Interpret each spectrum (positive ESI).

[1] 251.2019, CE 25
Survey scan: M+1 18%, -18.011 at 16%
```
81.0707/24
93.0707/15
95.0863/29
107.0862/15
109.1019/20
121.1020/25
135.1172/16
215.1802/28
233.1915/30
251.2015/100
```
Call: The ion is C16H27O2+. (p = 1.00). RT 14.4 min.
Peak assignments: 81.0707 = C6H9+ (C10H18O2 lost); 93.0707 = C7H9+ (C9H18O2 lost); 95.0863 = C7H11+ (C9H16O2 lost); 107.0862 = C8H11+ (C8H16O2 lost); 109.1019 = C8H13+ (C8H14O2 lost); 121.1020 = C9H13+ (C7H14O2 lost); 135.1172 = C10H15+ (C6H12O2 lost); 215.1802 = C16H23+ (2 H2O lost); 233.1915 = C16H25O+ (H2O lost); 251.2015 = precursor

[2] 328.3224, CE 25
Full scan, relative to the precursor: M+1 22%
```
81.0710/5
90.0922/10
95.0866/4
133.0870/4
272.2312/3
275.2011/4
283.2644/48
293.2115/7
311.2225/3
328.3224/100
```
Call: The ion is C20H42NO2+. (p = 0.99). RT 14.4 min.
Ranked candidates for C20H41NO2 [M+H]+: 2-(dimethylamino)ethyl hexadecanoate, CCCCCCCCCCCCCCCC(=O)OCCN(C)C 25%; 1-(dimethylamino)ethyl hexadecanoate, CCCCCCCCCCCCCCCC(=O)OC(C)N(C)C 7%; N-ethyl-N-(2-hydroxyethyl)hexadecanamide, CCCCCCCCCCCCCCCC(=O)N(CC)CCO 6%; not listed 62%
Peak assignments: 81.0710 = C6H9+; 90.0922 = C4H12NO+; 95.0866 = C7H11+; 283.2644 = C18H35O2+ (C2H7N lost); 328.3224 = precursor

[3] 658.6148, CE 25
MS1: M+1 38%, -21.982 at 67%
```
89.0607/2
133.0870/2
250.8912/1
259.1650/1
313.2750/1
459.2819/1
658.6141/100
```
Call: Lipid Cer 41:1;O2 (C41H81NO3, [M+Na]+); chains and positions are not fixed. This ion alone may not settle the call. (p = 0.92). RT 14.5 min.
Peak assignments: 313.2750 = C19H37O3+; 658.6141 = precursor

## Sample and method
Organism or sample type: Mus musculus
Instrument: Thermo Q Exactive Plus Orbitrap
Study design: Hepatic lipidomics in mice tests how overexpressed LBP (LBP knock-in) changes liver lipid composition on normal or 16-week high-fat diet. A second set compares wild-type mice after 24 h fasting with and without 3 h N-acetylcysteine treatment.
Genotype: LBP overexpression knock-in (LBP KI/KI)
Method: positive mode, reversed phase C18
Material: liver
Treatment: high-fat diet
Time: 16 weeks
Project: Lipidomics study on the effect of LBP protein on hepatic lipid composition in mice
